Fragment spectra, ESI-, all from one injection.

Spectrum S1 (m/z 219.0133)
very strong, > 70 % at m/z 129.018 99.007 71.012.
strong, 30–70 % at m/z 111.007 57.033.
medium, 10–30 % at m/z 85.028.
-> Peaks explained: 99.007 C4H3O3-, 71.012 C3H3O2-. Ion formula C7H7O8-; adduct and structure open. (p = 0.99). RT = 1.9 min CE 30.

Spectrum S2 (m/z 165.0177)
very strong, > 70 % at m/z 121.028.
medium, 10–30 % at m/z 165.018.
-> Likely formula C8H6O4 ([M-H]-, ion C8H5O4-). (p = 0.92). RT = 1.9 min CE 30.

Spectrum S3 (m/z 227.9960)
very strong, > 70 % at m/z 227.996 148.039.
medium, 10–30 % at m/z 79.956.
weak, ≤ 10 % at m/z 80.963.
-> Likely formula C8H7NO5S ([M-H]-, ion C8H6NO5S-). (p = 1.00). RT = 1.9 min CE 30.
Chance of each structure for C8H7NO5S [M-H]-: (2-oxo-1,3-dihydroindol-5-yl) hydrogen sulfate, O=C1Cc2cc(OS(=O)(=O)O)ccc2N1: 24%; (5-hydroxy-1H-indol-6-yl) hydrogen sulfate, O=S(=O)(O)Oc1cc2[nH]ccc2cc1O: 6%; 5,6-dihydroxyindole-1-sulfonic acid, O=S(=O)(O)n1ccc2cc(O)c(O)cc21: 5%; none of these: 65%

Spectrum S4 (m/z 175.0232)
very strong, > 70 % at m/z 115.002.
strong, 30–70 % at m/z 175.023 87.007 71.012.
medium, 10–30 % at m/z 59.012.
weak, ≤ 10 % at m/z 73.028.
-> Peaks explained: 115.002 C4H3O4-, 87.007 C3H3O3-. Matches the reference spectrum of Ascorbic acid. Formula C6H8O6, ion [M-H]-, structure O=C1OC(C(O)CO)C(O)=C1O. Could also be OCC(O)c1oc(O)c(O)c1O. Belongs to Organoheterocyclic compounds / Dihydrofurans. RT = 1.9 min CE 30.

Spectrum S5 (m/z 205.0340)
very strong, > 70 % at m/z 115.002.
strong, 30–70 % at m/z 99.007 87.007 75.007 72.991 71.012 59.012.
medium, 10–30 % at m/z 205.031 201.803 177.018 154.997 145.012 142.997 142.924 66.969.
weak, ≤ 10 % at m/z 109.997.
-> Peaks explained: 115.002 C4H3O4-, 59.012 C2H3O2-. Ion formula C7H9O7-; adduct and structure open. (p = 1.00). RT = 1.9 min CE 30.

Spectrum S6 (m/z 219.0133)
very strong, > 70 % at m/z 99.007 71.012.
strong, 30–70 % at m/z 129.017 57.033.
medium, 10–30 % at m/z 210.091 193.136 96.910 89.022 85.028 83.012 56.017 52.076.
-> Ion formula C7H7O8-; adduct and structure open. (p = 0.99). RT = 1.9 min CE 30.

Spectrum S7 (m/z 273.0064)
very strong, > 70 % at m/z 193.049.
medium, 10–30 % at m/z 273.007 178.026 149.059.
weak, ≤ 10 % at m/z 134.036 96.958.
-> Likely formula C10H10O7S ([M-H]-, ion C10H9O7S-). Likely class: Cinnamic acids and derivatives. (p = 1.00). RT = 1.9 min CE 30.
Chance of each structure for C10H10O7S [M-H]-: ferulic acid 4-sulfate, COc1cc(C=CC(=O)O)ccc1OS(=O)(=O)O: 48%; Isoferulic acid 3-sulfate, COc1ccc(C=CC(=O)O)cc1OS(=O)(=O)O: 9%; none of these: 43%

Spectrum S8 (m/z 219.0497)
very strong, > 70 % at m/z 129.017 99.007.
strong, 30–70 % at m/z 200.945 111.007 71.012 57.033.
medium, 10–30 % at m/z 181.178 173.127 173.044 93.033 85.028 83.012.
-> Peaks explained: 129.017 C5H5O4-, 99.007 C4H3O3-. Ion formula C8H11O7-; adduct and structure open. (p = 1.00). RT = 1.9 min CE 30.

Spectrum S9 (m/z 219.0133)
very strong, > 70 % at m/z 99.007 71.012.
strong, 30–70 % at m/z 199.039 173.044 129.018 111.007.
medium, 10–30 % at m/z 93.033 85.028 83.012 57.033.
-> Assigned ions: 129.018 C5H5O4-, 111.007 C5H3O3-, 99.007 C4H3O3-, 71.012 C3H3O2-. Ion formula C7H7O8-; adduct and structure open. (p = 0.99). RT = 2.0 min CE 30.

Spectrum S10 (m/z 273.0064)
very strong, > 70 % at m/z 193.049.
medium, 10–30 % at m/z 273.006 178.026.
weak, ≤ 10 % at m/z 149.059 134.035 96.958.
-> Likely formula C10H10O7S ([M-H]-, ion C10H9O7S-). Likely class: Cinnamic acids and derivatives. (p = 1.00). RT = 2.0 min CE 30.
Chance of each structure for C10H10O7S [M-H]-: ferulic acid 4-sulfate, COc1cc(C=CC(=O)O)ccc1OS(=O)(=O)O: 48%; Isoferulic acid 3-sulfate, COc1ccc(C=CC(=O)O)cc1OS(=O)(=O)O: 9%; none of these: 43%

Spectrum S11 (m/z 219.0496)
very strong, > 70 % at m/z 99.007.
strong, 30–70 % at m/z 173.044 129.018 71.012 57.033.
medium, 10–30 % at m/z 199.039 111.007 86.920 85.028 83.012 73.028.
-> Ion formula C8H11O7-; adduct and structure open. (p = 1.00). RT = 2.0 min CE 30.

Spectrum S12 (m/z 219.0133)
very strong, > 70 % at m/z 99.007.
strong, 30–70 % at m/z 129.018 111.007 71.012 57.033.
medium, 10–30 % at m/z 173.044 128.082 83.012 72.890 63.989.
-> Ion formula C7H7O8-; adduct and structure open. (p = 0.99). RT = 2.0 min CE 30.

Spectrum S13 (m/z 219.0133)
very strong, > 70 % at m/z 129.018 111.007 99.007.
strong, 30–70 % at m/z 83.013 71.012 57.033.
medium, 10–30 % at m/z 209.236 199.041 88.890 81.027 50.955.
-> Ion formula C7H7O8-; adduct and structure open. (p = 0.99). RT = 2.1 min CE 30.

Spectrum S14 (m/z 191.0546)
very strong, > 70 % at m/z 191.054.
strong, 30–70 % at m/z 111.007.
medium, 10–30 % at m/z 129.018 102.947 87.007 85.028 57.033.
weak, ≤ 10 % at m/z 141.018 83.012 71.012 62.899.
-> Peaks explained: 129.018 C5H5O4-, 111.007 C5H3O3-, 85.028 C4H5O2-. Ion formula C7H11O6-; adduct and structure open. (p = 1.00). RT = 2.1 min CE 30.

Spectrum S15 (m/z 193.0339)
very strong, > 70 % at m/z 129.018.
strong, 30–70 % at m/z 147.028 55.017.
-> Ion formula C6H9O7-; adduct and structure open. (p = 1.00). RT = 2.1 min CE 30.

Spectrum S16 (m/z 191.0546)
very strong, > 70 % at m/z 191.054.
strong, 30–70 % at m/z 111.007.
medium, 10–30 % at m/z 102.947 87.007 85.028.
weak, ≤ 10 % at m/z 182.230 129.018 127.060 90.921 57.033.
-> Ion formula C7H11O6-; adduct and structure open. Likely class: Organooxygen compounds. (p = 1.00). RT = 2.1 min CE 30.

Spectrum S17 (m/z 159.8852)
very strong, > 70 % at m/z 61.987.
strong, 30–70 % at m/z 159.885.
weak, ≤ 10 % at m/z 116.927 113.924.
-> Unknown. RT = 2.2 min CE 30.

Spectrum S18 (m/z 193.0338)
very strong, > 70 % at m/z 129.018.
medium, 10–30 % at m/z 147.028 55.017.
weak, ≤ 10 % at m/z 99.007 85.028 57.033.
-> Ion formula C6H9O7-; adduct and structure open. (p = 1.00). RT = 2.2 min CE 30.

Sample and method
Organism or sample type: Homo sapiens
Instrument: Thermo Q Exactive Plus Orbitrap
Preparation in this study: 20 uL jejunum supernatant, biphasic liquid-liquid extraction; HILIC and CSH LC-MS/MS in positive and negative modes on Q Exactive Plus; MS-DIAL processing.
This injection: material: jejunum lumen supernatant; method: HILIC, negative mode; time: time point 5; factor: Time point 5
Title: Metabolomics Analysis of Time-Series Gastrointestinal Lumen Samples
